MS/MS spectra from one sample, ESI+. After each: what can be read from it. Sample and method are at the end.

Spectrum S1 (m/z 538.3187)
- <126.022, 85.2> C2H8NO3S+
- <133.102, 30.0> C10H13+
- <159.115, 36.8> C12H15+
- <184.073, 64.7>
- <199.146, 42.0> C15H19+
- <213.165, 60.5>
- <225.164, 28.3> C17H21+
- <236.056, 62.1>
- <248.093, 29.2>
- <253.196, 100.0>
- <321.257, 43.2>
- <502.294, 49.2> C29H44NO4S+ (2 H2O lost)
- <504.317, 39.0>
- <520.314, 47.0>
Assignment: Formula only (level 4): ion C29H48NO6S+; adduct uncertain. Elutes at 4.4 min.

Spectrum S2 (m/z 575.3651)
- <126.023, 100.0> C2H8NO3S+
- <201.164, 33.5> C15H21+
- <215.179, 23.0> C16H23+
- <236.057, 29.5>
- <253.192, 30.2>
- <255.207, 24.2>
- <283.241, 31.7> C21H31+
- <502.293, 21.0>
- <504.309, 61.7> C29H46NO4S+ (H9NO3 lost)
- <505.318, 27.0> C26H49O7S+ (C3H6N2 lost)
- <520.301, 23.5>
- <522.323, 96.8> C29H48NO5S+ (2 H2O + NH3 lost)
- <523.325, 39.4>
- <560.270, 64.1>
Assignment: Likely formula C29H51NO7S ([M+NH4]+, ion C29H55N2O7S+). Class: Steroids and steroid derivatives. (p = 0.98). Elutes at 4.7 min.
Structure candidates for C29H51NO7S [M+NH4]+, most likely first: 0.17 CC(CCC(O)C(C)C(=O)NCCS(=O)(=O)O)C1CCC2C3C(O)CC4CC(O)CCC4(C)C3CCC12C (in silico) | 0.83 something else

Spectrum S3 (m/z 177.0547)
- <111.043, 5.9> C6H7O2+ (C4H2O lost)
- <121.029, 39.1> C7H5O2+ (C3H4O lost)
- <149.023, 100.0> C8H5O3+ (C2H4 lost)
- <150.027, 14.7>
Assignment: The ion is C10H9O3+. (p = 1.00). Elutes at 4.9 min.
Structure candidates for C10H10O4 [M+H-H2O]+, most likely first: 0.35 Monoethyl phthalate, CCOC(=O)c1ccccc1C(=O)O | 0.65 something else

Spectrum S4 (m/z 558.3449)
- <126.022, 100.0> C2H8NO3S+
- <161.133, 24.4> C12H17+
- <184.073, 29.9>
- <201.164, 48.9> C15H21+
- <215.179, 42.3> C16H23+
- <236.057, 34.8> C8H14NO5S+
- <255.210, 34.3> C19H27+
- <283.242, 29.6>
- <379.296, 29.1> C27H39O+ (C2H13NO6S lost)
- <501.258, 26.5>
- <504.314, 77.4> C29H46NO4S+ (3 H2O lost)
- <505.316, 24.0>
- <522.323, 74.2> C29H48NO5S+ (2 H2O lost)
- <523.327, 25.8>
Assignment: Level 3: related to the [M+H-H2O]+ ion of a known compound, CC(CCC(O)C(C)C(=O)NCCS(=O)(=O)O)C1CCC2C3C(O)CC4CC(O)CCC4(C)C3CC(O)C12C, with +H2 (+2.0157 Da). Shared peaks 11, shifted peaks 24. Ion formula C29H52NO7S+. Likely change: two more hydrogens (a reduced form). The scaffold is a hypothesis. Elutes at 5.1 min.

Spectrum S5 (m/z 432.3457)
- <137.046, 100.0>
- <145.102, 29.0> C11H13+
- <147.116, 34.5> C11H15+
- <159.117, 30.4> C12H15+
- <161.134, 39.0> C12H17+
- <173.132, 28.8> C13H17+
- <175.148, 27.1> C13H19+
- <187.148, 34.2> C14H19+
- <201.162, 48.6> C15H21+
- <213.164, 41.7> C16H21+
- <215.179, 36.4> C16H23+
- <255.209, 34.8> C19H27+ (C8H19NO3 lost)
- <379.300, 24.8> C27H39O+ (2 H2O + NH3 lost)
- <397.305, 26.4> C27H41O2+ (H2O + NH3 lost)
Assignment: The ion is C27H46NO3+. Class: Steroids and steroid derivatives. (p = 0.97). Elutes at 5.2 min.

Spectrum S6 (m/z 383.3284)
- <145.101, 45.8> C11H13+
- <147.118, 28.3> C11H15+
- <159.116, 32.1> C12H15+
- <173.132, 36.1> C13H17+
- <199.147, 40.6> C15H19+ (C12H24O lost)
- <201.164, 28.4> C15H21+ (C12H22O lost)
- <213.163, 43.0> C16H21+ (C11H22O lost)
- <215.177, 37.5> C16H23+ (C11H20O lost)
- <227.180, 49.6> C17H23+ (C10H20O lost)
- <253.193, 27.2> C19H25+ (C8H18O lost)
- <255.209, 39.9> C19H27+ (C8H16O lost)
- <281.225, 49.5> C21H29+ (C6H14O lost)
- <365.318, 100.0> C27H41+ (H2O lost)
- <366.320, 29.4>
Assignment: The ion is C27H43O+. Class: Steroids and steroid derivatives. (p = 1.00). Elutes at 5.3 min.

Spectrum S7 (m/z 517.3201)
- <145.103, 13.3> C8H17S+
- <147.119, 15.3> C8H19S+
- <184.073, 60.8>
- <199.144, 19.2>
- <201.166, 14.2> C12H25S+
- <213.166, 24.4> C13H25S+
- <227.177, 12.4> C17H23+
- <241.196, 12.1>
- <255.206, 20.0>
- <365.318, 52.0>
- <366.323, 14.1>
- <383.330, 46.3> C24H47OS+ (C3H2O6 lost)
- <463.284, 100.0> C27H43O4S+ (3 H2O lost)
- <464.290, 23.7>
Assignment: Ion C27H49O7S+; neutral C27H48O7S, RDBE 4; structure open. Elutes at 5.4 min.

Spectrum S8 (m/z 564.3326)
- <142.937, 6.4>
- <148.003, 98.5>
- <150.002, 7.8>
- <184.075, 44.0>
- <366.170, 4.1>
- <378.174, 5.1>
- <528.308, 100.0>
- <529.311, 36.6>
- <530.309, 7.6>
- <546.317, 7.8> C29H49NNaO5S+ (H2O lost)
- <547.324, 4.0>
Assignment: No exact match. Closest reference: Taurodeoxycholic acid, CC(CCC(=O)NCCS(=O)(=O)O)C1CCC2C3CCC4CC(O)CCC4(C)C3CC(O)C12C ([M+Na]+ 522.2860), shifted by +42.0470 (+C3H6). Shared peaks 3, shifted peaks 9. Ion C29H51NNaO6S+, neutral C29H51NO6S. The formula is firmer than the structure. Elutes at 5.4 min.

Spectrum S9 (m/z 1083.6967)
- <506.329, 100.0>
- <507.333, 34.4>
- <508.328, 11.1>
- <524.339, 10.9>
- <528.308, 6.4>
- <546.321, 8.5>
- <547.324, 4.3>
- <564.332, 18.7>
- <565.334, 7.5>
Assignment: The ion is C58H103N2O12S2+. Class: Steroids and steroid derivatives. (p = 0.94). Elutes at 5.4 min.
Structure candidates for C29H51NO6S [2M+H]+, most likely first: 0.30 3alpha,7alpha-dihydroxy-5beta-cholestan-26-oyl taurine, CC(CCCC(C)C1CCC2C3C(O)CC4CC(O)CCC4(C)C3CCC12C)C(=O)NCCS(=O)(=O)O | 0.70 something else

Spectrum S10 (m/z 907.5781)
- <216.063, 5.8>
- <282.278, 6.3> C18H36NO+
- <313.271, 100.0> C19H37O3+
- <314.275, 20.2>
- <393.238, 10.2>
- <436.279, 28.5>
- <437.283, 6.4>
- <454.290, 90.2>
- <455.293, 20.1>
Assignment: The ion is C42H89N2O14P2+. Class: Glycerophospholipids. (p = 1.00). Elutes at 5.9 min.

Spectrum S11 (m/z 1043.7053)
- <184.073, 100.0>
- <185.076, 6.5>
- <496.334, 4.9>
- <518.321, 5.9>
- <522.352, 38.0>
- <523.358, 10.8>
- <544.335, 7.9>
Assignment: The ion is C52H105N2O14P2+. Class: Glycerophospholipids. (p = 0.90). Elutes at 6.0 min.

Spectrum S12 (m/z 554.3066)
- <95.085, 11.0> C7H11+
- <101.021, 20.2> C4H5O3+
- <104.108, 27.5> C5H14NO+
- <142.022, 10.8>
- <175.059, 52.1> C7H11O5+
- <184.074, 100.0>
- <185.077, 9.6>
- <239.236, 22.0> C16H31O+
- <258.112, 28.6>
- <282.276, 10.1> C18H36NO+
- <313.270, 50.5> C19H37O3+
- <314.275, 10.3>
- <413.287, 84.1> C23H41O6+ (C2H8NO4P lost)
- <414.294, 27.1> C19H45NO6P+ (C6H4O4 lost)
Assignment: The ion is C25H49NO10P+. Class: Glycerophospholipids. (p = 0.97). Elutes at 6.0 min.

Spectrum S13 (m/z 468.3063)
- <98.986, 8.3> H4O4P+
- <109.100, 4.3> C8H13+
- <123.117, 5.2> C9H15+
- <133.102, 4.1> C10H13+
- <147.117, 4.6> C11H15+
- <155.012, 7.5>
- <184.072, 23.3>
- <215.178, 5.4> C16H23+
- <296.293, 17.4> C19H38NO+ (C3H9O6P lost)
- <297.296, 4.6>
- <327.287, 100.0> C20H39O3+ (C2H8NO4P lost)
- <328.290, 25.5>
Assignment: The ion is C22H47NO7P+. Class: Glycerophospholipids. (p = 1.00). Elutes at 6.1 min.

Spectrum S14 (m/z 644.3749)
- <122.059, 7.2> C7H8NO+
- <140.069, 7.9> C7H10NO2+
- <152.069, 8.2> C8H10NO2+
- <170.080, 7.9> C8H12NO3+
- <184.073, 23.5>
- <188.091, 57.8> C8H14NO4+
- <189.095, 6.8>
- <206.102, 13.7> C8H16NO5+
- <220.036, 10.6> C7H11NO5P+
- <294.072, 5.7>
- <341.302, 100.0> C21H41O3+
- <342.305, 19.2>
- <542.321, 9.3>
- <560.333, 16.2> C28H51NO8P+ (CH8O4 lost)
Assignment: Likely formula C29H58NO12P ([M+H]+, ion C29H59NO12P+). Class: Glycerophospholipids. (p = 0.94). Elutes at 6.2 min.
Structure candidates for C29H58NO12P [M+H]+, most likely first: 0.32 CCCCCCCCCCCCCCCCCC(=O)OCC(O)COP(=O)(O)OCCNCC1(O)OCC(O)C(O)C1O | 0.17 CCCCCCCCCCCCCCCCCC(=O)OC(CO)COP(=O)(O)OCCNCC1(O)OCC(O)C(O)C1O | 0.51 something else

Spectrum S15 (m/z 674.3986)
- <146.982, 16.5>
- <184.073, 100.0>
- <343.221, 4.8>
- <351.252, 8.8>
- <469.357, 6.8>
- <491.331, 50.7>
- <492.336, 18.1>
- <615.326, 24.1> C29H53NaO10P+ (C3H9N lost)
- <616.328, 10.6>
Assignment: The ion is C32H62NNaO10P+. Class: Glycerophospholipids. (p = 0.94). Elutes at 6.4 min.

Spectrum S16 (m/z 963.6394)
- <184.072, 12.4>
- <216.063, 6.7>
- <310.307, 5.9> C20H40NO+
- <341.302, 100.0> C21H41O3+
- <342.306, 21.6>
- <421.271, 9.7>
- <464.311, 23.3>
- <465.310, 5.7>
- <482.322, 67.9>
- <483.324, 16.8>
Assignment: The ion is C46H97N2O14P2+. Class: Glycerophospholipids. (p = 0.95). Elutes at 6.4 min.

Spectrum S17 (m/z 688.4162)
- <146.980, 20.1>
- <184.073, 94.0>
- <211.095, 4.4>
- <227.128, 5.5> C12H19O4+
- <483.367, 8.5>
- <505.348, 100.0>
- <506.352, 26.1>
- <507.353, 4.3>
- <629.344, 49.0> C30H55NaO10P+ (C3H9N lost)
- <630.342, 17.7> C29H54NNaO10P+ (C4H10 lost)
- <688.420, 23.0>
Assignment: The ion is C33H64NNaO10P+. Class: Glycerophospholipids. (p = 1.00). Elutes at 6.5 min.

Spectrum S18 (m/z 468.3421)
- <98.984, 100.0> H4O4P+
- <116.997, 4.4>
- <124.016, 14.1>
- <124.998, 9.5> C2H6O4P+
- <142.027, 23.0>
- <155.010, 38.9> C3H8O5P+
- <173.020, 31.3> C3H10O6P+
- <184.074, 89.8>
- <185.076, 10.7>
- <327.326, 30.7> C21H43O2+ (C2H8NO4P lost)
- <328.313, 6.2>
- <425.300, 24.8> C21H46O6P+ (C2H5N lost)
- <426.300, 6.8>
Assignment: The ion is C23H51NO6P+. Class: Glycerophospholipids. (p = 1.00). Elutes at 6.5 min.

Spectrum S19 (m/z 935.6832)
- <142.027, 4.3>
- <184.071, 36.5>
- <327.322, 12.3> C21H43O2+
- <425.302, 58.3>
- <426.299, 15.8>
- <450.332, 20.3>
- <451.337, 5.8>
- <468.342, 100.0>
- <469.347, 22.1>
- <470.342, 4.4>
Assignment: The ion is C46H101N2O12P2+. Class: Glycerophospholipids. (p = 0.98). Elutes at 6.5 min.

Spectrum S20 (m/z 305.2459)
- <109.100, 35.6> C8H13+ (C12H20O2 lost)
- <131.084, 34.4> C10H11+ (C10H22O2 lost)
- <135.114, 30.4>
- <145.100, 41.1> C11H13+ (C9H20O2 lost)
- <147.116, 40.3> C11H15+ (C9H18O2 lost)
- <161.132, 28.4> C12H17+ (C8H16O2 lost)
- <171.115, 29.2>
- <173.134, 27.7> C13H17+ (C7H16O2 lost)
- <189.161, 33.6> C14H21+ (C6H12O2 lost)
- <199.149, 27.7>
- <201.163, 100.0> C15H21+ (C5H12O2 lost)
- <215.180, 31.2> C16H23+ (C4H10O2 lost)
- <269.225, 52.1> C20H29+ (2 H2O lost)
- <287.241, 75.9>
Assignment: The ion is C20H33O2+. (p = 1.00). Elutes at 6.6 min.

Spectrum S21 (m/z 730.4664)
- <146.980, 15.3> C2H5NaO4P+
- <184.073, 100.0>
- <185.079, 4.0>
- <544.499, 4.6>
- <545.414, 4.3>
- <547.395, 64.0>
- <548.397, 26.2>
- <549.393, 6.3>
- <668.507, 5.0>
- <669.416, 6.8>
- <671.387, 33.2> C33H61NaO10P+ (C3H9N lost)
- <672.380, 14.9> C32H60NNaO10P+ (C4H10 lost)
- <673.401, 4.4> C33H63NaO10P+ (C3H7N lost)
- <730.467, 16.4> precursor
Assignment: The ion is C36H70NNaO10P+. Class: Glycerophospholipids. (p = 0.97). Elutes at 7.5 min.

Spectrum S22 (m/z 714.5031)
- <149.135, 4.7>
- <184.072, 100.0>
- <185.078, 4.5>
- <239.233, 8.0>
- <261.219, 6.7> C18H29O+
- <282.279, 4.3> C18H36NO+
- <304.262, 5.9> C20H34NO+
- <313.269, 6.6>
- <317.246, 14.0> C21H33O2+
- <573.413, 10.7>
- <573.485, 72.3> C37H65O4+ (C2H8NO4P lost)
- <574.485, 25.2>
- <575.492, 7.2>
Assignment: The ion is C39H73NO8P+. Class: Glycerophospholipids. (p = 1.00). Elutes at 8.0 min.

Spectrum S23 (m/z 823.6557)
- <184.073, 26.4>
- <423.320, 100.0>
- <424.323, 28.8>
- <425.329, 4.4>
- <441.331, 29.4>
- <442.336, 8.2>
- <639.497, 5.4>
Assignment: The ion is C54H88NaO4+. Class: Steroids and steroid derivatives. (p = 0.94). Elutes at 8.1 min.

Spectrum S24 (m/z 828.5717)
- <146.983, 7.6>
- <184.073, 63.9>
- <185.079, 4.2>
- <641.506, 4.5>
- <642.513, 4.5>
- <645.506, 100.0>
- <646.509, 39.7>
- <647.511, 9.6>
- <769.499, 75.0> C40H75NaO10P+ (C3H9N lost)
- <770.507, 34.3>
- <771.505, 13.0>
- <828.571, 26.3> precursor
Assignment: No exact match. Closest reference: PC 34:1 ([M+Na]+ 782.5670), shifted by +46.0055 (+CH2O2). 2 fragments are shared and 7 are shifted. Formula C43H84NO10P, [M+Na]+. The formula is firmer than the structure. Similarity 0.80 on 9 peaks. Elutes at 8.4 min.

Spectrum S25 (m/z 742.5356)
- <95.087, 8.7>
- <109.097, 8.1>
- <135.118, 11.8> C10H15+
- <149.135, 9.3>
- <184.072, 100.0>
- <243.204, 8.1>
- <261.220, 13.0> C18H29O+
- <304.266, 17.7>
- <317.240, 19.9>
- <318.249, 9.1>
- <601.520, 99.4> C39H69O4+ (C2H8NO4P lost)
- <602.399, 10.0>
- <602.525, 39.9>
- <603.513, 12.0>
Assignment: The ion is C41H77NO8P+. Class: Glycerophospholipids. (p = 0.99). Elutes at 8.4 min.

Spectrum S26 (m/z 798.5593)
- <146.981, 16.2> C2H5NaO4P+
- <184.073, 100.0>
- <185.077, 4.6>
- <613.479, 54.8>
- <614.479, 25.2>
- <615.495, 58.5>
- <616.498, 23.0>
- <617.506, 5.3>
- <737.470, 38.5>
- <738.476, 17.0>
- <739.488, 44.4> C39H73NaO9P+ (C3H9N lost)
- <740.488, 14.6>
- <796.547, 11.8>
- <798.560, 21.7> precursor
Assignment: The ion is C42H82NNaO9P+. Class: Glycerophospholipids. (p = 0.91). Elutes at 8.6 min.

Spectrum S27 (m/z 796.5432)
- <146.981, 25.3> C2H5NaO4P+
- <184.073, 68.6>
- <611.465, 16.4>
- <612.465, 7.9>
- <613.477, 100.0>
- <614.482, 37.4>
- <615.492, 76.8>
- <616.498, 20.8>
- <735.457, 8.0>
- <737.474, 71.1> C39H71NaO9P+ (C3H9N lost)
- <738.476, 31.8>
- <739.487, 49.2> C39H73NaO9P+ (C3H7N lost)
- <740.491, 16.4>
- <796.545, 22.9> precursor
Assignment: Likely formula C42H80NO9P ([M+Na]+, ion C42H80NNaO9P+). Class: Glycerophospholipids. (p = 0.97). Elutes at 8.7 min.

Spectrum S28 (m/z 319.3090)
- <96.068, 1.2>
- <108.069, 1.3>
- <109.076, 15.9> C6H9N2+
- <110.081, 2.2>
- <120.080, 1.3> C8H10N+ (C13H29N lost)
- <121.076, 1.4> C7H9N2+ (C14H30 lost)
- <122.085, 2.5>
- <134.094, 1.0>
- <135.091, 1.6> C8H11N2+ (C13H28 lost)
- <137.103, 1.4>
- <302.279, 2.4>
- <304.288, 1.7>
- <305.288, 1.1>
- <319.308, 100.0> precursor
Assignment: The ion is C21H39N2+. (p = 0.99). Elutes at 8.8 min.

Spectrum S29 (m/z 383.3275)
- <95.086, 8.2> C7H11+
- <107.085, 6.5> C8H11+
- <109.102, 5.5> C8H13+
- <135.117, 11.4> C10H15+
- <149.095, 6.4> C10H13O+
- <149.131, 8.3> C11H17+
- <157.100, 6.5> C12H13+
- <161.097, 15.5> C11H13O+
- <163.112, 6.7> C11H15O+
- <163.146, 7.1> C12H19+
- <175.113, 14.9> C12H15O+
- <191.180, 7.2> C14H23+ (C13H20O lost)
- <247.240, 22.1> C18H31+ (C9H12O lost)
- <383.327, 100.0> precursor
Assignment: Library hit: CC(C)CCCC(C)C1CCC2C3=CC=C4CC(=O)CCC4(C)C3CCC21C; C27H42O; [M+H]+. Elutes at 9.1 min.

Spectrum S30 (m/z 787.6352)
- <184.072, 10.2>
- <405.309, 100.0> C27H42NaO+
- <406.313, 27.9>
- <407.317, 4.9>
- <423.320, 21.3>
- <424.322, 6.6>
Assignment: The ion is C54H84NaO2+. Class: Steroids and steroid derivatives. (p = 1.00). Elutes at 9.1 min.

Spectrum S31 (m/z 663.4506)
- <311.294, 4.1>
- <383.140, 14.0> C22H24O4P+
- <439.200, 40.3> C26H32O4P+
- <440.205, 7.6>
- <495.262, 100.0> C30H40O4P+ (C12H24 lost)
- <496.267, 34.5>
- <497.267, 5.1>
- <551.326, 55.6> C34H48O4P+ (C8H16 lost)
- <552.337, 22.2>
- <607.388, 22.0> C38H56O4P+ (C4H8 lost)
- <608.389, 6.6>
- <663.441, 4.7>
Assignment: The ion is C42H64O4P+. Class: Organic phosphoric acids and derivatives. (p = 0.95). Elutes at 9.9 min.

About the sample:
Source given for the study: animalia
Instrument: maXis
Preparation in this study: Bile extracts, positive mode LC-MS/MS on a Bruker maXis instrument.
Material: bile
Method: positive mode LC-MS/MS, maXis
Study: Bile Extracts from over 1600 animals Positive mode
Tags: Bile Acids, Animals, Bile Salts
